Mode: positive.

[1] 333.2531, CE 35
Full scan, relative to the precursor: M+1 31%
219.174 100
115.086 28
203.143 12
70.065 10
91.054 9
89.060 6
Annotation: C20H33N2O2+; most likely C20H32N2O2 as [M+H]+. No structure assigned. Likely class: Carboxylic acids and derivatives. Retention 2.5 min.

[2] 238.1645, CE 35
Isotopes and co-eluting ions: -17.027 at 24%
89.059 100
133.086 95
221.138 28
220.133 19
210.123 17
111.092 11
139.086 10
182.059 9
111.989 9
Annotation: C10H24NO5+; most likely C10H20O5 as [M+NH4]+. No structure assigned. Likely class: Organooxygen compounds. Retention 2.5 min.
Structure candidates, most likely first: 15-Crown-5, C1COCCOCCOCCOCCO1 as [M+NH4]+, p=0.46; 1,2,5,8,11-pentaoxacyclopentadecane, C1CCOOCCOCCOCCOC1 as [M+NH4]+, p=0.11; 2-[2-[2-[2-(2-aminoethoxy)ethoxy]ethoxy]ethoxy]ethanol, NCCOCCOCCOCCOCCO as [M+H]+, p=0.07; 1,2,5,8,13-pentaoxacyclopentadecane, C1CCOCCOOCCOCCOC1 as [M+NH4]+, p=0.04; C1COCCOCCOCCOCOC1 as [M+NH4]+ (in silico), p=0.03; not listed, p=0.29

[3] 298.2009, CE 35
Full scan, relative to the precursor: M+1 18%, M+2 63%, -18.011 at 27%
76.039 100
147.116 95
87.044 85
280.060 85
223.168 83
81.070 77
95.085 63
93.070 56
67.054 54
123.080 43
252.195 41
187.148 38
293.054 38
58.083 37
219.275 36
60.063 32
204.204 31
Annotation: Composition C16H28NO4+; not identified further. Retention 2.5 min.
Structure candidates for C16H27NO4 [M+H]+, most likely first: O=C(O)C1CCC(CNCC2CCC(C(=O)O)CC2)CC1, p=0.13; not listed, p=0.87

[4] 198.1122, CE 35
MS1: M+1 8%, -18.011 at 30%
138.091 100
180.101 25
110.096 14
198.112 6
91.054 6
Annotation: Fragment formulas: 180.101 C10H14NO2+, 138.091 C8H12NO+, 110.096 C7H12N+, 91.054 C7H7+. C10H16NO3+; most likely C10H15NO3 as [M+H]+. No structure assigned. Retention 2.6 min.

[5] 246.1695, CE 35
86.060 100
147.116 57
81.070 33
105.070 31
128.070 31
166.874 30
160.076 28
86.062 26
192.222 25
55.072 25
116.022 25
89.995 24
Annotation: Composition C12H24NO4+; not identified further. Retention 2.6 min.

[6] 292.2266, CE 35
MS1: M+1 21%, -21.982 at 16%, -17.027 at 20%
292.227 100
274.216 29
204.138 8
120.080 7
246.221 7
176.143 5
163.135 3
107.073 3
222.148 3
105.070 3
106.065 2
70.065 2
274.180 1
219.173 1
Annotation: Main product ions: 274.216 C18H28NO+, 246.221 C17H28N+, 204.138 C13H18NO+, 120.080 C8H10N+. C18H30NO2+; most likely C18H29NO2 as [M+H]+. No structure assigned. Retention 2.6 min.

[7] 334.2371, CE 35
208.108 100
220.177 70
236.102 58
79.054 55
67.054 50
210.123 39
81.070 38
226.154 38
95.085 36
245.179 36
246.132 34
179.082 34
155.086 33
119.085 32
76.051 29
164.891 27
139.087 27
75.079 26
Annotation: Composition C20H32NO3+; not identified further. Retention 2.7 min.
Structure candidates for C20H28O3 [M+NH4]+, most likely first: 15-deoxy-PGJ2, CCCCCC=CC=C1C(=O)C=CC1CC=CCCCC(=O)O, p=0.11; not listed, p=0.89

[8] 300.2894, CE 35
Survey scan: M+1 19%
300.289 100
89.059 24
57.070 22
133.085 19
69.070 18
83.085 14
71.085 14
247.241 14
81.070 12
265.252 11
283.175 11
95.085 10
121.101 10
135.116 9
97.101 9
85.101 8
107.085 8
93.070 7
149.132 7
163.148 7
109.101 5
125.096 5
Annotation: Composition C18H38NO2+; not identified further. Retention 2.7 min.

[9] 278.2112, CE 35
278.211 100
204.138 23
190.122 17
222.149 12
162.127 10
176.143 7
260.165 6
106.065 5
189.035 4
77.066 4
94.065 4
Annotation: Composition C17H28NO2+; not identified further. Retention 2.7 min.

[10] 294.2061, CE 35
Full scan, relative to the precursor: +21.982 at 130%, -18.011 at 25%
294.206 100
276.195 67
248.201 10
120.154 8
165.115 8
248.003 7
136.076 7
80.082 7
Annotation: C17H28NO3+; most likely C17H27NO3 as [M+H]+. No structure assigned. Retention 2.7 min.

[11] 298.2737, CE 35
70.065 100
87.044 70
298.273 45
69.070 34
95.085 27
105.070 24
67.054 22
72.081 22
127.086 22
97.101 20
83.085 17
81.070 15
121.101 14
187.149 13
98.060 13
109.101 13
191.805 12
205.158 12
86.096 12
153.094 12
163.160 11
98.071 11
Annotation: Assigned ions: 87.044 C4H7O2+, 70.065 C4H8N+. Composition C18H36NO2+; not identified further. Retention 2.7 min.
Structure candidates for C18H35NO2 [M+H]+, most likely first: CCCCCCCCCCC=CCNC(C(=O)O)C(C)C, p=0.08; CCCCCCCCCCCCCN1CCCC1C(=O)O, p=0.05; 2-aminooctadec-9-enoic acid, CCCCCCCCC=CCCCCCCC(N)C(=O)O, p=0.05; 4-(2-aminoethyl)hexadec-9-enoic acid, CCCCCCC=CCCCCC(CCN)CCC(=O)O, p=0.03; not listed, p=0.79

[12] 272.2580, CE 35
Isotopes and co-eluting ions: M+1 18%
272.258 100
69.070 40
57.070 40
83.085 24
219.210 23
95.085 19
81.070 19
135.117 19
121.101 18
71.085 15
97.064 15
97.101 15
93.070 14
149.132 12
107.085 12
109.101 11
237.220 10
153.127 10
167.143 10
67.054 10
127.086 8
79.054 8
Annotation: Composition C16H34NO2+; not identified further. Retention 2.7 min.

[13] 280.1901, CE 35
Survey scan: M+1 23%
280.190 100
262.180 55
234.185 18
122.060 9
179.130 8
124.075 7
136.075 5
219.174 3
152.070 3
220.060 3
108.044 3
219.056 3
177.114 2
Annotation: Main product ions: 262.180 C16H24NO2+, 234.185 C15H24NO+, 124.075 C7H10NO+, 122.060 C7H8NO+. C16H26NO3+; most likely C16H25NO3 as [M+H]+. No structure assigned. Retention 2.7 min.

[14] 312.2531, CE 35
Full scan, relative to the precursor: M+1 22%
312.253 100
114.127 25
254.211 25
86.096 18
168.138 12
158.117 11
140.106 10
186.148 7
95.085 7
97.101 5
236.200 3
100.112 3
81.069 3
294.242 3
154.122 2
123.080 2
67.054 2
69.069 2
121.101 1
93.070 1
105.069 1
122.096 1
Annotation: Assigned ions: 254.211 C15H28NO2+, 168.138 C10H18NO+, 114.127 C7H16N+, 86.096 C5H12N+. Composition C18H34NO3+; not identified further. Retention 2.8 min.

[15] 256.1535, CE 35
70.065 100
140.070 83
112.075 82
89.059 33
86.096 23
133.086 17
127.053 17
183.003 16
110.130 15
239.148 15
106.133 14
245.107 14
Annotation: Composition C13H22NO4+; not identified further. Likely class: Carboxylic acids and derivatives. Retention 2.8 min.
Structure candidates for C13H21NO4 [M+H]+, most likely first: CC(=O)N1CCCC1C(=O)OC1CCC(O)CC1 (in silico), p=0.13; not listed, p=0.87

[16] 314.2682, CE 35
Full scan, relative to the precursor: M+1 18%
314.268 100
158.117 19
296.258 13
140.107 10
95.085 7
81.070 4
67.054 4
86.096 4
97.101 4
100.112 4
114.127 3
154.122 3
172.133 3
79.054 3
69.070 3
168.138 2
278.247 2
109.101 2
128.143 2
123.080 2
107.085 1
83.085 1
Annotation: Peaks explained: 296.258 C18H34NO2+, 158.117 C8H16NO2+. Composition C18H36NO3+; not identified further. Retention 2.8 min.

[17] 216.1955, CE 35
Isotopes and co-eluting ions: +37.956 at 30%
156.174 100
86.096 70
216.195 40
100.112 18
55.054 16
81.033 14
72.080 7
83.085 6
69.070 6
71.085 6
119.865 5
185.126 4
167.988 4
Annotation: Assigned ions: 156.174 C10H22N+, 100.112 C6H14N+, 86.096 C5H12N+, 81.033 C5H5O+, 72.080 C4H10N+, 55.054 C4H7+. Composition C12H26NO2+; not identified further. Retention 2.8 min.

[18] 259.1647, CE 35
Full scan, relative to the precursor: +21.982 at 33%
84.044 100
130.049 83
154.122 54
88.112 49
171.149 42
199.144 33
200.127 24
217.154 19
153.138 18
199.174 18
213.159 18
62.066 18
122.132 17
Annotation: Main product ions: 130.049 C5H8NO3+, 84.044 C4H6NO+. C12H23N2O4+; most likely C12H22N2O4 as [M+H]+. No structure assigned. Likely class: Carboxylic acids and derivatives. Retention 2.8 min.
Structure candidates for C12H22N2O4 [M+H]+, most likely first: CCCCCNC(=O)CCC(NC(C)=O)C(=O)O (in silico), p=0.09; CC(=O)NC(CCC(=O)NCCC(C)C)C(=O)O (in silico), p=0.04; not listed, p=0.87

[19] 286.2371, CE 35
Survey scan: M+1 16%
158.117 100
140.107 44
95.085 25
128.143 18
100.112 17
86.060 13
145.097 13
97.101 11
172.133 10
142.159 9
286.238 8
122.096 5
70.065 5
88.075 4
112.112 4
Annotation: C16H32NO3+; most likely C16H31NO3 as [M+H]+. No structure assigned. Retention 2.9 min.

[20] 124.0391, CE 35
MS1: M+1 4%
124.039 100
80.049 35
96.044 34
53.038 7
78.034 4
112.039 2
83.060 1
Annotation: Main product ions: 96.044 C5H6NO+, 80.049 C5H6N+, 78.034 C5H4N+, 53.038 C4H5+. Composition C6H6NO2+; not identified further. Retention 3.0 min.

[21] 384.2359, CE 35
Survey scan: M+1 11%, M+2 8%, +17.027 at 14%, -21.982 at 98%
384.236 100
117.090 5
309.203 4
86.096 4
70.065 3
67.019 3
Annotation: C18H35NNaO6+; most likely C18H35NO6 as [M+Na]+. No structure assigned. Likely class: Carboxylic acids and derivatives. Another ion of the same compound would help confirm this. Retention 3.0 min.

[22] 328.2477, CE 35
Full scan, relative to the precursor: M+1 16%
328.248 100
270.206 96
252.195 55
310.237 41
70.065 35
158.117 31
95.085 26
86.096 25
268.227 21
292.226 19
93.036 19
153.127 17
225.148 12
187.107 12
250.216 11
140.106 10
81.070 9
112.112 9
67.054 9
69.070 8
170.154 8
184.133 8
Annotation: C18H34NO4+; most likely C18H33NO4 as [M+H]+. No structure assigned. Retention 3.0 min.

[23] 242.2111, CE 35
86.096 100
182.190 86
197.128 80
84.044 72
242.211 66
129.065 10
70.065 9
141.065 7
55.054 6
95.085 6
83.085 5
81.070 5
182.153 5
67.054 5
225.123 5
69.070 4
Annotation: Composition C14H28NO2+; not identified further. Retention 3.0 min.

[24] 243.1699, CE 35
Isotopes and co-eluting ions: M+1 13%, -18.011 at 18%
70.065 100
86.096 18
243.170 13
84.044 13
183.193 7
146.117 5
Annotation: C12H23N2O3+; most likely C12H22N2O3 as [M+H]+. No structure assigned. Likely class: Carboxylic acids and derivatives. Retention 3.1 min.

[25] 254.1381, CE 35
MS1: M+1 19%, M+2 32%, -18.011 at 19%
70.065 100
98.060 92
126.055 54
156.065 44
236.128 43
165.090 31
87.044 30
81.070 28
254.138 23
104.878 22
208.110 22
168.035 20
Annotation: Ion formula probably C13H20NO4+. Retention 3.1 min.

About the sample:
Instrument: Obitrap ID-X Tribrid
Method: HILIC, positive ESI, metabolomics
Run type: pooled QC
This injection: material: Bone
Title: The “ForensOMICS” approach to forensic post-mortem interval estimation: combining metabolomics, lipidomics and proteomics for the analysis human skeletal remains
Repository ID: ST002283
